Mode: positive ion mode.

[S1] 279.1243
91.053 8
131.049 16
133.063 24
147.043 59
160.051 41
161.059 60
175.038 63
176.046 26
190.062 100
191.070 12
C15H19O5+; most likely C15H18O5 as [M+H]+. No structure assigned. It comes off at 7.1 min.
Peak formulas, by exact mass: 191.070 C11H11O3+ (loss of C4H8O2); 190.062 C11H10O3+•; 176.046 C10H8O3+•; 175.038 C10H7O3+ (loss of C5H12O2); 161.059 C10H9O2+ (loss of C5H10O3); 160.051 C10H8O2+•; 147.043 C9H7O2+ (loss of C6H12O3); 133.063 C9H9O+ (loss of C6H10O4); 131.049 C9H7O+ (loss of C6H12O4); 91.053 C7H7+ (loss of C8H12O5)

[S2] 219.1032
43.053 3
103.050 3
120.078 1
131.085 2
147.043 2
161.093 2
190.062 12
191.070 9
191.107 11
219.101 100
Composition C13H15O3+; not identified further. It comes off at 7.1 min.
Peak formulas, by exact mass: 219.101 C13H15O3+ precursor; 191.107 C12H15O2+ (loss of CO); 191.070 C11H11O3+ (loss of C2H4); 190.062 C11H10O3+•; 147.043 C9H7O2+ (loss of C4H8O); 131.085 C10H11+ (loss of C3H4O3); 43.053 C3H7+ (loss of C10H8O3)

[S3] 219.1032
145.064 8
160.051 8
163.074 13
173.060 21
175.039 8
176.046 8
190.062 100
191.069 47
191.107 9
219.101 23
Composition C13H15O3+; not identified further. It comes off at 7.1 min.
Peak formulas, by exact mass: 219.101 C13H15O3+ precursor; 191.069 C11H11O3+ (loss of C2H4); 190.062 C11H10O3+•; 175.039 C10H7O3+ (loss of C3H8); 173.060 C11H9O2+ (loss of C2H6O); 163.074 C10H11O2+ (loss of C3H4O); 145.064 C10H9O+ (loss of C3H6O2)

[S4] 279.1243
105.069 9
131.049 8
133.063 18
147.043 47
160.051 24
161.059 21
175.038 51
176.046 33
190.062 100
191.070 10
C15H19O5+; most likely C15H18O5 as [M+H]+. No structure assigned. It comes off at 7.1 min.
Peak formulas, by exact mass: 191.070 C11H11O3+ (loss of C4H8O2); 190.062 C11H10O3+•; 176.046 C10H8O3+•; 175.038 C10H7O3+ (loss of C5H12O2); 161.059 C10H9O2+ (loss of C5H10O3); 160.051 C10H8O2+•; 147.043 C9H7O2+ (loss of C6H12O3); 133.063 C9H9O+ (loss of C6H10O4); 105.069 C8H9+ (loss of C7H10O5)

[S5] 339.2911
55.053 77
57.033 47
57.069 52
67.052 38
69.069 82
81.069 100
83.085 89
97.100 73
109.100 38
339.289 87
Composition C21H39O3+; not identified further. Likely class: Glycerolipids. It comes off at 7.1 min.
Peak formulas, by exact mass: 339.289 C21H39O3+ precursor; 109.100 C8H13+; 97.100 C7H13+; 83.085 C6H11+; 81.069 C6H9+; 69.069 C5H9+; 57.069 C4H9+; 57.033 C3H5O+; 55.053 C4H7+

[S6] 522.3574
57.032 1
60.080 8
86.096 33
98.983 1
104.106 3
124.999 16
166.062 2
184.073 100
Level 3: LPC 18:1 | C26H52NO7P | [M+H]+. The chain is known only by its carbons and double bonds. It comes off at 7.1 min.
Peak formulas, by exact mass: 184.073 C5H15NO4P+; 124.999 C2H6O4P+; 86.096 C5H12N+; 60.080 C3H10N+

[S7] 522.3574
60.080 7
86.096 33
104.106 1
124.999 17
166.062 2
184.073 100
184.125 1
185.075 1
Composition C26H53NO7P+; not identified further. Likely class: Glycerophospholipids. It comes off at 7.2 min.
Peak formulas, by exact mass: 184.073 C5H15NO4P+; 124.999 C2H6O4P+; 86.096 C5H12N+; 60.080 C3H10N+

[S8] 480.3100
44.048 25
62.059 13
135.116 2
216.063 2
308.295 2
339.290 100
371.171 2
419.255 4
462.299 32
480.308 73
Lipid: LPE 18:1 (C23H46NO7P, [M+H]+). It comes off at 7.2 min.
Peak formulas, by exact mass: 480.308 C23H47NO7P+ precursor; 419.255 C21H40O6P+ (loss of C2H7NO); 62.059 C2H8NO+; 44.048 C2H6N+

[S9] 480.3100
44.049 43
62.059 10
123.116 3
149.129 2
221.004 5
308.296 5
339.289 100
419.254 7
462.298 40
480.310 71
Fragments are those of a lysophosphatidylethanolamine. Mass fits LPE 18:1, C23H46NO7P, as [M+H]+. It comes off at 7.3 min.
Peak formulas, by exact mass: 480.310 C23H47NO7P+ precursor; 419.254 C21H40O6P+ (loss of C2H7NO); 339.289 C21H39O3+ (loss of C2H8NO4P); 62.059 C2H8NO+; 44.049 C2H6N+

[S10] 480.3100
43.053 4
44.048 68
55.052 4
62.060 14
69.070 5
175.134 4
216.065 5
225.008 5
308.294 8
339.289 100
Level 3: LPE 18:1 | C23H46NO7P | [M+H]+. The chain is known only by its carbons and double bonds. It comes off at 7.3 min.
Peak formulas, by exact mass: 339.289 C21H39O3+ (loss of C2H8NO4P); 308.294 C20H38NO+ (loss of C3H9O6P); 69.070 C5H9+; 62.060 C2H8NO+; 44.048 C2H6N+; 43.053 C3H7+

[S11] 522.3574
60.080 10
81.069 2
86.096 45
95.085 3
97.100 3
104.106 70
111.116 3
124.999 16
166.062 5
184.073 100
Lipid: LPC 18:1 (C26H52NO7P, [M+H]+). Double-bond position and branching are not determined. It comes off at 7.3 min.
Peak formulas, by exact mass: 184.073 C5H15NO4P+; 166.062 C5H13NO3P+; 124.999 C2H6O4P+; 104.106 C5H14NO+; 86.096 C5H12N+; 60.080 C3H10N+

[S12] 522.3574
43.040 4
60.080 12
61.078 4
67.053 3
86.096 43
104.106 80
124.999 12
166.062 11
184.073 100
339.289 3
Level 3: LPC 18:1 | C26H52NO7P | [M+H]+. It comes off at 7.3 min.
Peak formulas, by exact mass: 184.073 C5H15NO4P+; 166.062 C5H13NO3P+; 124.999 C2H6O4P+; 104.106 C5H14NO+; 86.096 C5H12N+; 60.080 C3H10N+

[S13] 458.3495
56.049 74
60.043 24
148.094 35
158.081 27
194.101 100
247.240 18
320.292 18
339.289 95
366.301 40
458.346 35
C25H48NO6+; most likely C25H47NO6 as [M+H]+. No structure assigned. It comes off at 7.4 min.
Peak formulas, by exact mass: 458.346 C25H48NO6+ precursor; 320.292 C21H38NO+ (loss of C4H10O5); 247.240 C18H31+; 194.101 C7H16NO5+; 158.081 C7H12NO3+; 60.043 C2H6NO+; 56.049 C3H6N+

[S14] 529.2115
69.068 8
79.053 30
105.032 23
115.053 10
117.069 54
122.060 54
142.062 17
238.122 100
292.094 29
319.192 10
C32H30N2O4, seen as [M+Na]+; assigned to Asperphenamate, O=C(NC(COC(=O)C(Cc1ccccc1)NC(=O)c1ccccc1)Cc1ccccc1)c1ccccc1. Likely class: Carboxylic acids and derivatives. It comes off at 7.5 min.
Peak formulas, by exact mass: 319.192 C22H25NO+•; 238.122 C16H16NO+ from *CC(Cc1ccccc1)NC(=O)c1ccccc1; 142.062 C8H9NNa+; 122.060 C7H8NO+ from *NC(=O)c1ccccc1; 117.069 C9H9+; 115.053 C9H7+; 105.032 C7H5O+ benzoyl; 79.053 C6H7+ from *c1ccccc1
Chance of each structure for C32H30N2O4 [M+Na]+: Asperphenamate, O=C(NC(COC(=O)C(Cc1ccccc1)NC(=O)c1ccccc1)Cc1ccccc1)c1ccccc1, p=94%; not listed, p=6%

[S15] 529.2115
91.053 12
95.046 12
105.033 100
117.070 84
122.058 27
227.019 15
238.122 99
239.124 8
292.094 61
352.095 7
C32H30N2O4, seen as [M+Na]+; assigned to Asperphenamate, O=C(NC(COC(=O)C(Cc1ccccc1)NC(=O)c1ccccc1)Cc1ccccc1)c1ccccc1. Likely class: Carboxylic acids and derivatives. It comes off at 7.5 min.
Peak formulas, by exact mass: 352.095 C23H14NO3+ (loss of C9H16NNaO); 238.122 C16H16NO+ from *CC(Cc1ccccc1)NC(=O)c1ccccc1; 122.058 C7H8NO+ from *NC(=O)c1ccccc1; 117.070 C9H9+; 105.033 C7H5O+ benzoyl; 95.046 C4H8NaO+; 91.053 C7H7+ benzyl/tropylium
Chance of each structure for C32H30N2O4 [M+Na]+: Asperphenamate, O=C(NC(COC(=O)C(Cc1ccccc1)NC(=O)c1ccccc1)Cc1ccccc1)c1ccccc1, p=96%; not listed, p=4%

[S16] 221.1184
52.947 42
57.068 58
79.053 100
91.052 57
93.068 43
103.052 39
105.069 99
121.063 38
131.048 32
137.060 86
C13H17O3+; most likely C13H16O3 as [M+H]+. No structure assigned. It comes off at 7.6 min.
Peak formulas, by exact mass: 137.060 C8H9O2+ (loss of C5H8O); 131.048 C9H7O+ (loss of C4H10O2); 121.063 C8H9O+ (loss of C5H8O2); 105.069 C8H9+ (loss of C5H8O3); 93.068 C7H9+ (loss of C6H8O3); 79.053 C6H7+ (loss of C7H10O3)

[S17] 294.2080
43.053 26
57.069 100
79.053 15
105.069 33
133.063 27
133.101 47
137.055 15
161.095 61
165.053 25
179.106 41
Composition C17H28NO3+; not identified further. It comes off at 7.6 min.
Peak formulas, by exact mass: 179.106 C11H15O2+ (loss of C6H13NO); 165.053 C9H9O3+ (loss of C8H19N); 161.095 C11H13O+ (loss of C6H15NO2); 133.101 C10H13+ (loss of C7H15NO3); 133.063 C9H9O+ (loss of C8H19NO2); 105.069 C8H9+ (loss of C9H19NO3); 79.053 C6H7+; 57.069 C4H9+; 43.053 C3H7+

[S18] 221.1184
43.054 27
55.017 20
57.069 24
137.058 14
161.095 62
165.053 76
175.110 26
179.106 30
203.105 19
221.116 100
Composition C13H17O3+; not identified further. It comes off at 7.6 min.
Peak formulas, by exact mass: 221.116 C13H17O3+ precursor; 203.105 C13H15O2+ (loss of H2O); 179.106 C11H15O2+ (loss of C2H2O); 175.110 C12H15O+ (loss of CH2O2); 165.053 C9H9O3+ (loss of C4H8); 161.095 C11H13O+ (loss of C2H4O2); 137.058 C8H9O2+ (loss of C5H8O); 57.069 C4H9+ (loss of C9H8O3); 55.017 C3H3O+ (loss of C10H14O2); 43.054 C3H7+ (loss of C10H10O3)

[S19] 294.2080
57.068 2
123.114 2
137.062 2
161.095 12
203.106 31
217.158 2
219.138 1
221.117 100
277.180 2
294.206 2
Composition C17H28NO3+; not identified further. Likely class: Benzene and substituted derivatives. It comes off at 7.6 min.
Peak formulas, by exact mass: 294.206 C17H28NO3+ precursor; 221.117 C13H17O3+ (loss of C4H11N); 161.095 C11H13O+ (loss of C6H15NO2)

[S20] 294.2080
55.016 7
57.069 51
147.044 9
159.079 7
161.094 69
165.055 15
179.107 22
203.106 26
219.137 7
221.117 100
Composition C17H28NO3+; not identified further. It comes off at 7.6 min.
Peak formulas, by exact mass: 221.117 C13H17O3+ (loss of C4H11N); 219.137 C14H19O2+ (loss of C3H9NO); 161.094 C11H13O+ (loss of C6H15NO2); 159.079 C11H11O+ (loss of C6H17NO2); 147.044 C9H7O2+ (loss of C8H21NO); 57.069 C4H9+

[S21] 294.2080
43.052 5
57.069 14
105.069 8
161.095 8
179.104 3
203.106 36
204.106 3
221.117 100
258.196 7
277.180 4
Composition C17H28NO3+; not identified further. This ion alone may not settle the call. It comes off at 7.6 min.
Peak formulas, by exact mass: 221.117 C13H17O3+ (loss of C4H11N); 161.095 C11H13O+ (loss of C6H15NO2); 105.069 C8H9+ (loss of C9H19NO3); 57.069 C4H9+

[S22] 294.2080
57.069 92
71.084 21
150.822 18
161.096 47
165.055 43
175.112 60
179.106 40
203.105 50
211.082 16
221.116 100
Composition C17H28NO3+; not identified further. It comes off at 7.6 min.
Peak formulas, by exact mass: 221.116 C13H17O3+ (loss of C4H11N); 179.106 C11H15O2+ (loss of C6H13NO); 175.112 C12H15O+ (loss of C5H13NO2); 161.096 C11H13O+ (loss of C6H15NO2); 71.084 C5H11+; 57.069 C4H9+

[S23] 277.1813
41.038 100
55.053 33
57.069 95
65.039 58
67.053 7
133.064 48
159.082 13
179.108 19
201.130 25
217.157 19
C17H25O3+; most likely C17H24O3 as [M+H]+. No structure assigned. It comes off at 7.7 min.
Peak formulas, by exact mass: 217.157 C15H21O+ (loss of C2H4O2); 133.064 C9H9O+ (loss of C8H16O2); 67.053 C5H7+; 65.039 C5H5+; 57.069 C4H9+; 41.038 C3H5+

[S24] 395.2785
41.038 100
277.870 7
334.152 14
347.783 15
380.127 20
Unknown. It comes off at 7.8 min.

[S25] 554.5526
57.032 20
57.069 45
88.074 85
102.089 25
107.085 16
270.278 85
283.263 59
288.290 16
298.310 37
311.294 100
Composition C35H72NO3+; not identified further. It comes off at 8.0 min.
Peak formulas, by exact mass: 311.294 C20H39O2+; 298.310 C19H40NO+; 283.263 C18H35O2+; 270.278 C17H36NO+; 107.085 C8H11+; 57.069 C4H9+; 57.032 C3H5O+

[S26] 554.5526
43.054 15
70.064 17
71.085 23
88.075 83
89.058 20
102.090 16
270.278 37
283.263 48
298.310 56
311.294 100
Composition C35H72NO3+; not identified further. It comes off at 8.1 min.
Peak formulas, by exact mass: 311.294 C20H39O2+; 298.310 C19H40NO+; 270.278 C17H36NO+; 71.085 C5H11+; 43.054 C3H7+

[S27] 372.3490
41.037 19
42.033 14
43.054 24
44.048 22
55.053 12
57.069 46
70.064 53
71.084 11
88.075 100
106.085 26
C22H46NO3+; most likely C22H45NO3 as [M+H]+. No structure assigned. Likely class: Fatty Acyls. It comes off at 8.1 min.
Peak formulas, by exact mass: 106.085 C4H12NO2+; 88.075 C4H10NO+; 71.084 C5H11+; 70.064 C4H8N+; 57.069 C4H9+; 55.053 C4H7+; 44.048 C2H6N+; 43.054 C3H7+; 42.033 C2H4N+; 41.037 C3H5+
Chance of each structure for C22H45NO3 [M+H]+: N,N-bis(2-hydroxyethyl)octadecanamide, CCCCCCCCCCCCCCCCCC(=O)N(CCO)CCO, p=24%; not listed, p=76%

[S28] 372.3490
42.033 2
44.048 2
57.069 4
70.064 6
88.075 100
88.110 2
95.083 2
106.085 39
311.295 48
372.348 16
C22H46NO3+; most likely C22H45NO3 as [M+H]+. No structure assigned. Likely class: Fatty Acyls. It comes off at 8.1 min.
Peak formulas, by exact mass: 372.348 C22H46NO3+ precursor; 106.085 C4H12NO2+; 88.075 C4H10NO+; 70.064 C4H8N+
Chance of each structure for C22H45NO3 [M+H]+: 2-(2-hydroxyethylamino)ethyl octadecanoate, CCCCCCCCCCCCCCCCCC(=O)OCCNCCO, p=19%; N,N-bis(2-hydroxyethyl)octadecanamide, CCCCCCCCCCCCCCCCCC(=O)N(CCO)CCO, p=16%; not listed, p=65%

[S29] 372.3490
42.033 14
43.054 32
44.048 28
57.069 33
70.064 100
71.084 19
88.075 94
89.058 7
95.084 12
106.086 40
C22H46NO3+; most likely C22H45NO3 as [M+H]+. No structure assigned. Likely class: Fatty Acyls. It comes off at 8.1 min.
Peak formulas, by exact mass: 106.086 C4H12NO2+; 88.075 C4H10NO+; 71.084 C5H11+; 70.064 C4H8N+; 57.069 C4H9+; 44.048 C2H6N+; 43.054 C3H7+; 42.033 C2H4N+
Chance of each structure for C22H45NO3 [M+H]+: N,N-bis(2-hydroxyethyl)octadecanamide, CCCCCCCCCCCCCCCCCC(=O)N(CCO)CCO, p=24%; not listed, p=76%

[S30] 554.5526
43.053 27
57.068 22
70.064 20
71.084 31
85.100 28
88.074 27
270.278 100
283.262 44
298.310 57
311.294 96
Composition C35H72NO3+; not identified further. It comes off at 8.1 min.
Peak formulas, by exact mass: 311.294 C20H39O2+; 298.310 C19H40NO+; 283.262 C18H35O2+; 270.278 C17H36NO+; 85.100 C6H13+; 71.084 C5H11+; 43.053 C3H7+

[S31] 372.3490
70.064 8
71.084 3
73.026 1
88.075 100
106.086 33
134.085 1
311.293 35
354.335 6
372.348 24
C22H46NO3+; most likely C22H45NO3 as [M+H]+. No structure assigned. Likely class: Fatty Acyls. It comes off at 8.2 min.
Peak formulas, by exact mass: 372.348 C22H46NO3+ precursor; 354.335 C22H44NO2+ (loss of H2O); 311.293 C20H39O2+ (loss of C2H7NO); 106.086 C4H12NO2+; 88.075 C4H10NO+; 70.064 C4H8N+
Chance of each structure for C22H45NO3 [M+H]+: 2-(2-hydroxyethylamino)ethyl octadecanoate, CCCCCCCCCCCCCCCCCC(=O)OCCNCCO, p=19%; N,N-bis(2-hydroxyethyl)octadecanamide, CCCCCCCCCCCCCCCCCC(=O)N(CCO)CCO, p=16%; not listed, p=65%

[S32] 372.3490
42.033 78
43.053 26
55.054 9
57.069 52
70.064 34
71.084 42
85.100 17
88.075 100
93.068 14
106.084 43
C22H46NO3+; most likely C22H45NO3 as [M+H]+. No structure assigned. Likely class: Fatty Acyls. It comes off at 8.2 min.
Peak formulas, by exact mass: 93.068 C7H9+; 88.075 C4H10NO+; 71.084 C5H11+; 70.064 C4H8N+; 57.069 C4H9+; 55.054 C4H7+; 43.053 C3H7+; 42.033 C2H4N+
Chance of each structure for C22H45NO3 [M+H]+: N,N-bis(2-hydroxyethyl)octadecanamide, CCCCCCCCCCCCCCCCCC(=O)N(CCO)CCO, p=24%; not listed, p=76%

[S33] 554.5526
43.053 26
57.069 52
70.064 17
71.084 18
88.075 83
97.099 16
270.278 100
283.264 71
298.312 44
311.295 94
Composition C35H72NO3+; not identified further. It comes off at 8.2 min.
Peak formulas, by exact mass: 270.278 C17H36NO+; 71.084 C5H11+; 57.069 C4H9+; 43.053 C3H7+

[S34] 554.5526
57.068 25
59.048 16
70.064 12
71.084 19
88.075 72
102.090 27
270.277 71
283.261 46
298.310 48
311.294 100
Composition C35H72NO3+; not identified further. It comes off at 8.2 min.
Peak formulas, by exact mass: 311.294 C20H39O2+; 298.310 C19H40NO+; 283.261 C18H35O2+; 270.277 C17H36NO+; 71.084 C5H11+; 59.048 C3H7O+

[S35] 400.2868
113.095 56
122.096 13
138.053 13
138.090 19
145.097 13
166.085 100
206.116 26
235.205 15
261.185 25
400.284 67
C25H38NO3+; most likely C25H37NO3 as [M+H]+. No structure assigned. It comes off at 8.2 min.
Peak formulas, by exact mass: 400.284 C25H38NO3+ precursor; 261.185 C17H25O2+ (loss of C8H13NO); 235.205 C16H27O+ (loss of C9H11NO2); 206.116 C12H16NO2+ (loss of C13H22O); 166.085 C9H12NO2+; 138.090 C8H12NO+; 138.053 C7H8NO2+; 122.096 C8H12N+; 113.095 C7H13O+
Chance of each structure for C25H37NO3 [M+H]+: CC(C)CC1C=C(C(=O)C2C3C(C)CC(C)CC3C=CC2C2(C)OC2C)C(=O)N1 (in silico), p=12%; CC1=CC2CCCC(C)C2C(C(O)=C2C=C(CC(C)C)NC2=O)C1C1(C)OC1C (in silico), p=5%; CC=C(C)C1C(C(O)=C2C=C(CC(C)C)NC2=O)C2C(C)CCCC2C2OC21C (in silico), p=3%; not listed, p=80%

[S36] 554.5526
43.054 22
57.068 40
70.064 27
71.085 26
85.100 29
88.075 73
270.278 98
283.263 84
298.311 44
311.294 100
Composition C35H72NO3+; not identified further. It comes off at 8.3 min.
Peak formulas, by exact mass: 311.294 C20H39O2+; 283.263 C18H35O2+; 270.278 C17H36NO+; 85.100 C6H13+; 71.085 C5H11+; 43.054 C3H7+

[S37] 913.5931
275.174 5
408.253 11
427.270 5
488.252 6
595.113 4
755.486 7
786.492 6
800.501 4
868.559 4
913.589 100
No confident match or formula. It comes off at 8.3 min.

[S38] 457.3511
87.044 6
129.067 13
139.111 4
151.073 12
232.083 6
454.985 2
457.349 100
Unknown. It comes off at 8.3 min.

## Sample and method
Organism: Aspergillus parvulus
MS platform: 6545 Q-TOF LC/MS
Strain: IBT 22039
Setting: agar plate screening
Medium: malt extract autolysate agar (Oxoid)
Project: Production of fungal quinones - problems and prospects MS data
